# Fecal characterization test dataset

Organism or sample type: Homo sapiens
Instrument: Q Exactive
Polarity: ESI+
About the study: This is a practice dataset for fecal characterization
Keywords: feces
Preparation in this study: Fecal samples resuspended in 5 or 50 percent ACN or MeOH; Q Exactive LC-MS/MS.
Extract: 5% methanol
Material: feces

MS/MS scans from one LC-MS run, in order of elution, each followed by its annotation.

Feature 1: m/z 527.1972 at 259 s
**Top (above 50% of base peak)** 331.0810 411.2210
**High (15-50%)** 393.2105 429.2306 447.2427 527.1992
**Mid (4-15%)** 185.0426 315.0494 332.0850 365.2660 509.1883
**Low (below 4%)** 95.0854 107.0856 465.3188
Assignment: No annotation.

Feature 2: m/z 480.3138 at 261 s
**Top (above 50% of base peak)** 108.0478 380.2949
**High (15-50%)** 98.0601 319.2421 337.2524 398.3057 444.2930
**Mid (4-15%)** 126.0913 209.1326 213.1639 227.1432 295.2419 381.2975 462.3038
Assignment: Tentative composition C27H46NO4S+. Class: Steroids and steroid derivatives.
Assigned peaks: m/z 462.3038 C27H44NO3S+; m/z 444.2930 C27H42NO2S+; m/z 398.3057 C26H40NO2+; m/z 380.2949 C26H38NO+; m/z 337.2524 C24H33O+; m/z 319.2421 C24H31+; m/z 295.2419 C22H31+; m/z 227.1432 C16H19O+; m/z 213.1639 C16H21+; m/z 209.1326 C16H17+; m/z 126.0913 C7H12NO+; m/z 108.0478 C3H10NOS+; m/z 98.0601 C5H8NO+

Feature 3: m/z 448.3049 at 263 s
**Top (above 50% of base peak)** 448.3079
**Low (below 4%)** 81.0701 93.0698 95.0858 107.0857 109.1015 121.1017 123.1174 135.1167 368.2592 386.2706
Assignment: Composition C26H42NO5+; not identified further.
Assigned peaks: m/z 448.3079 C26H42NO5+ precursor; m/z 368.2592 C24H34NO2+; m/z 135.1167 C10H15+; m/z 123.1174 C9H15+; m/z 121.1017 C9H13+; m/z 109.1015 C8H13+; m/z 107.0857 C8H11+; m/z 95.0858 C7H11+; m/z 93.0698 C7H9+; m/z 81.0701 C6H9+

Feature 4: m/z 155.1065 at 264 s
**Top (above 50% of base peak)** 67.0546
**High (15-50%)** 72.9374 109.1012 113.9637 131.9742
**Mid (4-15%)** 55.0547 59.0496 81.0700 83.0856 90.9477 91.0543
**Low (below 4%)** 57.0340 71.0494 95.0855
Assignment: Composition C9H15O2+; not identified further.
Assigned peaks: m/z 109.1012 C8H13+; m/z 91.0543 C7H7+; m/z 83.0856 C6H11+; m/z 81.0700 C6H9+; m/z 67.0546 C5H7+; m/z 59.0496 C3H7O+; m/z 55.0547 C4H7+

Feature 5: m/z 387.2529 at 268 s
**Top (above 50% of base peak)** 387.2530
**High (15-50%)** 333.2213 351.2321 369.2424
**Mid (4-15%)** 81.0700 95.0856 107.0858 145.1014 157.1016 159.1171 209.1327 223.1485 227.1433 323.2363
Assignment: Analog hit: 3alpha,6beta,7beta,12alpha-Tetrahydroxy-5beta-cholan-24-oic Acid | CC(CCC(=O)O)C1CCC2C3C(O)C(O)C4CC(O)CCC4(C)C3CC(O)C12C | [M+H-2H2O]+ | delta -2.0157 | -H2. 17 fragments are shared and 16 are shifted. That gives C24H35O4+. Treat the relationship as a lead only.
Assigned peaks: m/z 387.2530 C24H35O4+ precursor; m/z 369.2424 C24H33O3+; m/z 351.2321 C24H31O2+; m/z 333.2213 C24H29O+; m/z 323.2363 C23H31O+; m/z 227.1433 C16H19O+; m/z 223.1485 C17H19+; m/z 209.1327 C16H17+; m/z 159.1171 C12H15+; m/z 157.1016 C12H13+; m/z 145.1014 C11H13+; m/z 107.0858 C8H11+; m/z 95.0856 C7H11+

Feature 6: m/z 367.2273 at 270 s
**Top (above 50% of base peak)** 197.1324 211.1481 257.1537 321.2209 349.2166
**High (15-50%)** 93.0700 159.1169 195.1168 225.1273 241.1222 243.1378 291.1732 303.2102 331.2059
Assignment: Composition C24H31O3+; not identified further. Class: Steroids and steroid derivatives.
Assigned peaks: m/z 349.2166 C24H29O2+; m/z 331.2059 C24H27O+; m/z 321.2209 C23H29O+; m/z 303.2102 C23H27+; m/z 291.1732 C21H23O+; m/z 257.1537 C17H21O2+; m/z 243.1378 C16H19O2+; m/z 241.1222 C16H17O2+; m/z 225.1273 C16H17O+; m/z 211.1481 C16H19+; m/z 197.1324 C15H17+; m/z 195.1168 C15H15+; m/z 159.1169 C12H15+; m/z 93.0700 C7H9+

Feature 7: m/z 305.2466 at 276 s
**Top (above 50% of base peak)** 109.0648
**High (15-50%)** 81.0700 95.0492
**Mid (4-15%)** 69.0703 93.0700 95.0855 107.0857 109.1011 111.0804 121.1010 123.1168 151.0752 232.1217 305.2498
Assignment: Tentative composition C20H33O2+.
Assigned peaks: m/z 305.2498 C20H33O2+ precursor; m/z 151.0752 C9H11O2+; m/z 123.1168 C9H15+; m/z 121.1010 C9H13+; m/z 111.0804 C7H11O+; m/z 109.1011 C8H13+; m/z 109.0648 C7H9O+; m/z 107.0857 C8H11+; m/z 95.0855 C7H11+; m/z 95.0492 C6H7O+; m/z 93.0700 C7H9+; m/z 81.0700 C6H9+; m/z 69.0703 C5H9+

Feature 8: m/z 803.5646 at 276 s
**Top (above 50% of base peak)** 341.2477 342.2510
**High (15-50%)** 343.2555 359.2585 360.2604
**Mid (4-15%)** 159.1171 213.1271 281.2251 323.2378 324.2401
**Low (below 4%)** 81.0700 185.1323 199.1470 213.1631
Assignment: Unassigned.

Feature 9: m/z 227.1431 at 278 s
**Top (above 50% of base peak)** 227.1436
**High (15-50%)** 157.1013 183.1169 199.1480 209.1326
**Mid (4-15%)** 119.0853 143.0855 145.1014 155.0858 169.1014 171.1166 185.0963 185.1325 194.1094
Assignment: Composition C16H19O+; not identified further.
Assigned peaks: m/z 227.1436 C16H19O+ precursor; m/z 209.1326 C16H17+; m/z 199.1480 C15H19+; m/z 194.1094 C15H14+•; m/z 185.1325 C14H17+; m/z 185.0963 C13H13O+; m/z 183.1169 C14H15+; m/z 171.1166 C13H15+; m/z 169.1014 C13H13+; m/z 157.1013 C12H13+; m/z 155.0858 C12H11+; m/z 145.1014 C11H13+; m/z 143.0855 C11H11+; m/z 119.0853 C9H11+

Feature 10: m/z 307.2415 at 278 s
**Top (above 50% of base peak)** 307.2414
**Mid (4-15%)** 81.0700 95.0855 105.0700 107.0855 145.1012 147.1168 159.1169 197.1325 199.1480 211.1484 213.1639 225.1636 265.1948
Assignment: Tentative composition C23H31+.
Assigned peaks: m/z 307.2414 C23H31+ precursor; m/z 265.1948 C20H25+; m/z 225.1636 C17H21+; m/z 213.1639 C16H21+; m/z 211.1484 C16H19+; m/z 199.1480 C15H19+; m/z 197.1325 C15H17+; m/z 159.1169 C12H15+; m/z 147.1168 C11H15+; m/z 145.1012 C11H13+; m/z 107.0855 C8H11+; m/z 105.0700 C8H9+; m/z 95.0855 C7H11+; m/z 81.0700 C6H9+

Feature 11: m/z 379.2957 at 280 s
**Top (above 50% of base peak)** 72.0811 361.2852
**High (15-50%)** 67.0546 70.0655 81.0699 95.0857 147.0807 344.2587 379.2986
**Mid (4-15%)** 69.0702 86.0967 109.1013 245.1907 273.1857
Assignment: Tentative composition C22H39N2O3+.
Assigned peaks: m/z 379.2986 C22H39N2O3+ precursor; m/z 361.2852 C22H37N2O2+; m/z 344.2587 C22H34NO2+; m/z 245.1907 C17H25O+; m/z 147.0807 C10H11O+; m/z 109.1013 C8H13+; m/z 95.0857 C7H11+; m/z 86.0967 C5H12N+; m/z 81.0699 C6H9+; m/z 72.0811 C4H10N+; m/z 70.0655 C4H8N+; m/z 69.0702 C5H9+; m/z 67.0546 C5H7+

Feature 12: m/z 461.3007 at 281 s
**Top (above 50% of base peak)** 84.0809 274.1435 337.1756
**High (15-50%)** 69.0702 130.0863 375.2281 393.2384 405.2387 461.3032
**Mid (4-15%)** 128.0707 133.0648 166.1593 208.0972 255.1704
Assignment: Likely formula C26H40N2O5 ([M+H]+, ion C26H41N2O5+).
Assigned peaks: m/z 461.3032 C26H41N2O5+ precursor; m/z 405.2387 C22H33N2O5+; m/z 393.2384 C21H33N2O5+; m/z 375.2281 C21H31N2O4+; m/z 337.1756 C17H25N2O5+; m/z 274.1435 C16H20NO3+; m/z 255.1704 C13H23N2O3+; m/z 208.0972 C11H14NO3+; m/z 166.1593 C11H20N+; m/z 133.0648 C9H9O+; m/z 130.0863 C6H12NO2+; m/z 128.0707 C6H10NO2+; m/z 84.0809 C5H10N+; m/z 69.0702 C5H9+

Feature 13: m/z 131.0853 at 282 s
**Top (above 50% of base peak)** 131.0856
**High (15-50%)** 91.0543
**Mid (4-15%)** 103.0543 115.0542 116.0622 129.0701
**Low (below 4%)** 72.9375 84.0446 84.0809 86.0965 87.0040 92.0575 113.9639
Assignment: Composition C10H11+; not identified further.
Assigned peaks: m/z 131.0856 C10H11+ precursor; m/z 116.0622 C9H8+•; m/z 115.0542 C9H7+; m/z 103.0543 C8H7+; m/z 91.0543 C7H7+

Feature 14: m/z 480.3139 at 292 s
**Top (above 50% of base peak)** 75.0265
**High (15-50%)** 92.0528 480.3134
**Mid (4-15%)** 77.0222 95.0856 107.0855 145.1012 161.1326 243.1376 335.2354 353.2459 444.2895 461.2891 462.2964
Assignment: Likely formula C27H45NO4S ([M+H]+, ion C27H46NO4S+). Class: Steroids and steroid derivatives.
Structure candidates for C27H45NO4S [M+H]+, most likely first: CSCCNC(=O)CCC(C)C1CCC2C3C(O)CC4CC(O)CCC4(C)C3CC(=O)C12C (in silico): 14%; CSCCNC1CCC2(C)C(C1)CC(O)C1C2CC(=O)C2(C)C(C(C)CCC(=O)O)CCC12 (in silico): 3%; something else: 83%
Assigned peaks: m/z 480.3134 C27H46NO4S+ precursor; m/z 243.1376 C16H19O2+; m/z 161.1326 C12H17+; m/z 145.1012 C11H13+; m/z 107.0855 C8H11+; m/z 95.0856 C7H11+; m/z 92.0528 C3H10NS+; m/z 75.0265 C3H7S+

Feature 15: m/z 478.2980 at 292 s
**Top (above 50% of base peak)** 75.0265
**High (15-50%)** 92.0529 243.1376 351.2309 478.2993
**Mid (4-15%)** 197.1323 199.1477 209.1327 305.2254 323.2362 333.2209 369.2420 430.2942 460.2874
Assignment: Likely formula C27H43NO4S ([M+H]+, ion C27H44NO4S+). Class: Steroids and steroid derivatives.
Structure candidates for C27H43NO4S [M+H]+, most likely first: CSCCNC(=O)CCC(C)C1CCC2C3C(=O)CC4CC(O)CCC4(C)C3CC(=O)C12C (in silico): 14%; something else: 86%
Assigned peaks: m/z 478.2993 C27H44NO4S+ precursor; m/z 460.2874 C27H42NO3S+; m/z 430.2942 C26H40NO4+; m/z 369.2420 C24H33O3+; m/z 351.2309 C24H31O2+; m/z 333.2209 C24H29O+; m/z 323.2362 C23H31O+; m/z 243.1376 C16H19O2+; m/z 209.1327 C16H17+; m/z 199.1477 C15H19+; m/z 197.1323 C15H17+; m/z 92.0529 C3H10NS+; m/z 75.0265 C3H7S+

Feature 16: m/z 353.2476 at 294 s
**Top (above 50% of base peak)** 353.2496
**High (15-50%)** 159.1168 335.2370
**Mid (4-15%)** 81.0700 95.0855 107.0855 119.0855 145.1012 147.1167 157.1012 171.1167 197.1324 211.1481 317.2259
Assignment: No annotation.

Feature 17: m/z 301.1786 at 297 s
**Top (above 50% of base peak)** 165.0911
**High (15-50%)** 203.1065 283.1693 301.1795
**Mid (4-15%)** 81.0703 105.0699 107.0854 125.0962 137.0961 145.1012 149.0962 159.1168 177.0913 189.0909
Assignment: Composition C19H25O3+; not identified further.
Assigned peaks: m/z 301.1795 C19H25O3+ precursor; m/z 283.1693 C19H23O2+; m/z 203.1065 C13H15O2+; m/z 189.0909 C12H13O2+; m/z 177.0913 C11H13O2+; m/z 165.0911 C10H13O2+; m/z 159.1168 C12H15+; m/z 149.0962 C10H13O+; m/z 145.1012 C11H13+; m/z 137.0961 C9H13O+; m/z 125.0962 C8H13O+; m/z 107.0854 C8H11+; m/z 105.0699 C8H9+; m/z 81.0703 C6H9+

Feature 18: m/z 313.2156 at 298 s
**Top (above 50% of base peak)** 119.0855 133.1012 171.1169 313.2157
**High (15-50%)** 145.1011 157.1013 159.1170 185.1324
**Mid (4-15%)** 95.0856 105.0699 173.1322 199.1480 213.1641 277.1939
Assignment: Tentative composition C21H29O2+.
Assigned peaks: m/z 313.2157 C21H29O2+ precursor; m/z 213.1641 C16H21+; m/z 199.1480 C15H19+; m/z 185.1324 C14H17+; m/z 173.1322 C13H17+; m/z 171.1169 C13H15+; m/z 159.1170 C12H15+; m/z 157.1013 C12H13+; m/z 145.1011 C11H13+; m/z 133.1012 C10H13+; m/z 119.0855 C9H11+; m/z 105.0699 C8H9+; m/z 95.0856 C7H11+

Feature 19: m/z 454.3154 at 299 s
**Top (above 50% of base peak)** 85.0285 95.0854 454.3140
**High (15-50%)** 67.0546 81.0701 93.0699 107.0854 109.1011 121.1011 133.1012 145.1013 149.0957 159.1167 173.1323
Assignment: Lipid: CAR 18:3;O2 (C25H43NO6, [M+H]+).
Assigned peaks: m/z 454.3140 C25H44NO6+ precursor; m/z 173.1323 C13H17+; m/z 159.1167 C12H15+; m/z 149.0957 C10H13O+; m/z 145.1013 C11H13+; m/z 133.1012 C10H13+; m/z 121.1011 C9H13+; m/z 109.1011 C8H13+; m/z 107.0854 C8H11+; m/z 95.0854 C7H11+; m/z 93.0699 C7H9+; m/z 85.0285 C4H5O2+; m/z 81.0701 C6H9+; m/z 67.0546 C5H7+

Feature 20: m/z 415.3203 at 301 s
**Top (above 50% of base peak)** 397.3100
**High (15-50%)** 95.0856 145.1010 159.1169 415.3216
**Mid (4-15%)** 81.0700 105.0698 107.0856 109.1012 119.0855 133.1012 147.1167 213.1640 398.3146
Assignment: Neutral formula C27H46O5 ([M+H-2H2O]+); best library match trihydroxycholestanoic acid, SMILES CC12C(O)CC3C(C(O)CC4CC(O)CCC43C)C1CCC2C(C)CCCC(C)C(=O)O.
Assigned peaks: m/z 415.3216 C27H43O3+ precursor; m/z 397.3100 C27H41O2+; m/z 213.1640 C16H21+; m/z 159.1169 C12H15+; m/z 147.1167 C11H15+; m/z 145.1010 C11H13+; m/z 133.1012 C10H13+; m/z 119.0855 C9H11+; m/z 109.1012 C8H13+; m/z 107.0856 C8H11+; m/z 105.0698 C8H9+; m/z 95.0856 C7H11+

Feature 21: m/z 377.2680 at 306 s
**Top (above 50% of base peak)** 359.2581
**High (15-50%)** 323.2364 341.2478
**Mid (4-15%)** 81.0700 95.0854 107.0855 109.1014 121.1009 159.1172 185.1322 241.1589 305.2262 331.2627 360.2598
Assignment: Composition C23H37O4+; not identified further.
Assigned peaks: m/z 359.2581 C23H35O3+; m/z 341.2478 C23H33O2+; m/z 331.2627 C22H35O2+; m/z 323.2364 C23H31O+; m/z 305.2262 C23H29+; m/z 185.1322 C14H17+; m/z 159.1172 C12H15+; m/z 121.1009 C9H13+; m/z 109.1014 C8H13+; m/z 107.0855 C8H11+; m/z 95.0854 C7H11+; m/z 81.0700 C6H9+

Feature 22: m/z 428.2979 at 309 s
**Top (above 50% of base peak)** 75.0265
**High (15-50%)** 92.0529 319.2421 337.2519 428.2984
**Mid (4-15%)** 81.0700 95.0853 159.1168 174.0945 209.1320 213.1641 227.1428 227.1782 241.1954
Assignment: Tentative composition C27H42NOS+.
Assigned peaks: m/z 428.2984 C27H42NOS+ precursor; m/z 337.2519 C24H33O+; m/z 319.2421 C24H31+; m/z 241.1954 C18H25+; m/z 227.1428 C16H19O+; m/z 213.1641 C16H21+; m/z 209.1320 C16H17+; m/z 174.0945 C8H16NOS+; m/z 159.1168 C12H15+; m/z 95.0853 C7H11+; m/z 92.0529 C3H10NS+; m/z 81.0700 C6H9+; m/z 75.0265 C3H7S+

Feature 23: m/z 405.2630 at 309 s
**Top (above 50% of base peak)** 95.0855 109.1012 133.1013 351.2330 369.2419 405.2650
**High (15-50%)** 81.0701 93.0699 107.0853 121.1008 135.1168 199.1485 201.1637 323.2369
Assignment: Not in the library, but it fragments like Telocinobufagin (CC12CCC(O)CC1(O)CCC1C2CCC2(C)C(c3ccc(=O)oc3)CCC12O) offset by +2.0157 = +H2. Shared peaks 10, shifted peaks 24. Ion C24H37O5+, neutral C24H36O5. The scaffold is a hypothesis.
Assigned peaks: m/z 405.2650 C24H37O5+ precursor; m/z 369.2419 C24H33O3+; m/z 351.2330 C24H31O2+; m/z 323.2369 C23H31O+; m/z 201.1637 C15H21+; m/z 199.1485 C15H19+; m/z 135.1168 C10H15+; m/z 133.1013 C10H13+; m/z 121.1008 C9H13+; m/z 109.1012 C8H13+; m/z 107.0853 C8H11+; m/z 95.0855 C7H11+; m/z 93.0699 C7H9+; m/z 81.0701 C6H9+

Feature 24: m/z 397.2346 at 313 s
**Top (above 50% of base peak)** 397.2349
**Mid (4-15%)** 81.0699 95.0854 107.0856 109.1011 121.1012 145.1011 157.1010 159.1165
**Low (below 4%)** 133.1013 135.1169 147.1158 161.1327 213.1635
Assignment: Likely formula C23H34O4 ([M+Na]+, ion C23H34NaO4+). Class: Steroids and steroid derivatives.
Structure candidates for C23H34O4 [M+Na]+, most likely first: Androstenediol diacetate, CC(=O)OC1CCC2(C)C(=CCC3C2CCC2(C)C(OC(C)=O)CCC32)C1: 22%; CC(=O)OC1CCC2C3CC(OC(C)=O)C45CC4CCC5(C)C3CCC12C: 4%; 21-acetoxypregnenolone, CC(=O)OCC(=O)C1CCC2C3CC=C4CC(O)CCC4(C)C3CCC12C: 3%; something else: 71%
Assigned peaks: m/z 397.2349 C23H34NaO4+ precursor; m/z 213.1635 C16H21+; m/z 161.1327 C12H17+; m/z 159.1165 C12H15+; m/z 157.1010 C12H13+; m/z 145.1011 C11H13+; m/z 135.1169 C10H15+; m/z 133.1013 C10H13+; m/z 121.1012 C9H13+; m/z 109.1011 C8H13+; m/z 107.0856 C8H11+; m/z 95.0854 C7H11+; m/z 81.0699 C6H9+

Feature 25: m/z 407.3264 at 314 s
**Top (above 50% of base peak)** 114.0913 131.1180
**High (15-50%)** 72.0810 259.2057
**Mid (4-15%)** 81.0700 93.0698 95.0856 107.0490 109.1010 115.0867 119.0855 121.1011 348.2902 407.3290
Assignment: Likely formula C24H42N2O3 ([M+H]+, ion C24H43N2O3+).
Assigned peaks: m/z 407.3290 C24H43N2O3+ precursor; m/z 348.2902 C22H38NO2+; m/z 259.2057 C18H27O+; m/z 131.1180 C6H15N2O+; m/z 121.1011 C9H13+; m/z 119.0855 C9H11+; m/z 115.0867 C5H11N2O+; m/z 114.0913 C6H12NO+; m/z 109.1010 C8H13+; m/z 107.0490 C7H7O+; m/z 95.0856 C7H11+; m/z 93.0698 C7H9+; m/z 81.0700 C6H9+; m/z 72.0810 C4H10N+

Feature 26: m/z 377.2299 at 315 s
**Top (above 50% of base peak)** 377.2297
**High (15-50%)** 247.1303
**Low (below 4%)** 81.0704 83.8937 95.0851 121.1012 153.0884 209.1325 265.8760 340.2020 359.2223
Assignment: Likely formula C20H34O5 ([M+Na]+, ion C20H34NaO5+).
Assigned peaks: m/z 377.2297 C20H34NaO5+ precursor; m/z 247.1303 C13H20NaO3+; m/z 153.0884 C7H14NaO2+; m/z 121.1012 C9H13+; m/z 95.0851 C7H11+; m/z 81.0704 C6H9+

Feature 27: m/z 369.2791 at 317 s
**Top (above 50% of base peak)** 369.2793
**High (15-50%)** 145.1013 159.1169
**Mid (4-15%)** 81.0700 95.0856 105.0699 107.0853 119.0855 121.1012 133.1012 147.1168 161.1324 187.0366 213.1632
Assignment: Tentative composition C25H37O2+.
Assigned peaks: m/z 369.2793 C25H37O2+ precursor; m/z 213.1632 C16H21+; m/z 161.1324 C12H17+; m/z 159.1169 C12H15+; m/z 147.1168 C11H15+; m/z 145.1013 C11H13+; m/z 133.1012 C10H13+; m/z 121.1012 C9H13+; m/z 119.0855 C9H11+; m/z 107.0853 C8H11+; m/z 105.0699 C8H9+; m/z 95.0856 C7H11+; m/z 81.0700 C6H9+

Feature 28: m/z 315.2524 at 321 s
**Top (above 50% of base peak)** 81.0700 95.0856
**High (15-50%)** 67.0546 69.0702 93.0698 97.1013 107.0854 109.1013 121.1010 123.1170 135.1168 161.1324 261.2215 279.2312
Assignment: Likely formula C18H34O4 ([M+H]+, ion C18H35O4+).
Structure candidates for C18H34O4 [M+H]+, most likely first: 18-hydroxy-(9,10)-epoxy-octadecanoate, O=C(O)CCCCCCCC1OC1CCCCCCCCO: 10%; something else: 90%
Assigned peaks: m/z 279.2312 C18H31O2+; m/z 261.2215 C18H29O+; m/z 161.1324 C12H17+; m/z 135.1168 C10H15+; m/z 123.1170 C9H15+; m/z 121.1010 C9H13+; m/z 109.1013 C8H13+; m/z 107.0854 C8H11+; m/z 97.1013 C7H13+; m/z 95.0856 C7H11+; m/z 93.0698 C7H9+; m/z 81.0700 C6H9+; m/z 69.0702 C5H9+; m/z 67.0546 C5H7+

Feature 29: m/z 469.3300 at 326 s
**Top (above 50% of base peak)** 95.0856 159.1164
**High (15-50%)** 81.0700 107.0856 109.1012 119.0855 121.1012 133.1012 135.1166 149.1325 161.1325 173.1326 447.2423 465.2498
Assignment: Composition C30H45O4+; not identified further. Class: Prenol lipids.
Assigned peaks: m/z 173.1326 C13H17+; m/z 161.1325 C12H17+; m/z 159.1164 C12H15+; m/z 149.1325 C11H17+; m/z 135.1166 C10H15+; m/z 133.1012 C10H13+; m/z 121.1012 C9H13+; m/z 119.0855 C9H11+; m/z 109.1012 C8H13+; m/z 107.0856 C8H11+; m/z 95.0856 C7H11+; m/z 81.0700 C6H9+

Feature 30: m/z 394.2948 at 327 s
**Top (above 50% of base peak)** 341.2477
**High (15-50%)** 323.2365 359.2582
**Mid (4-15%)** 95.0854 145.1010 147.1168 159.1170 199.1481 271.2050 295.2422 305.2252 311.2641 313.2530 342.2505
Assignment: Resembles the [M+NH4]+ spectrum of ChenoDeoxyCholic acid (CC(CCC(=O)O)C1CCC2C3C(O)CC4CC(O)CCC4(C)C3CCC12C, m/z 410.3265); the precursor differs by -CH4. (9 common, 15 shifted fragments) Formula C23H36O4, [M+NH4]+. The formula is firmer than the structure.
Assigned peaks: m/z 359.2582 C23H35O3+; m/z 341.2477 C23H33O2+; m/z 323.2365 C23H31O+; m/z 305.2252 C23H29+; m/z 199.1481 C15H19+; m/z 159.1170 C12H15+; m/z 147.1168 C11H15+; m/z 145.1010 C11H13+; m/z 95.0854 C7H11+
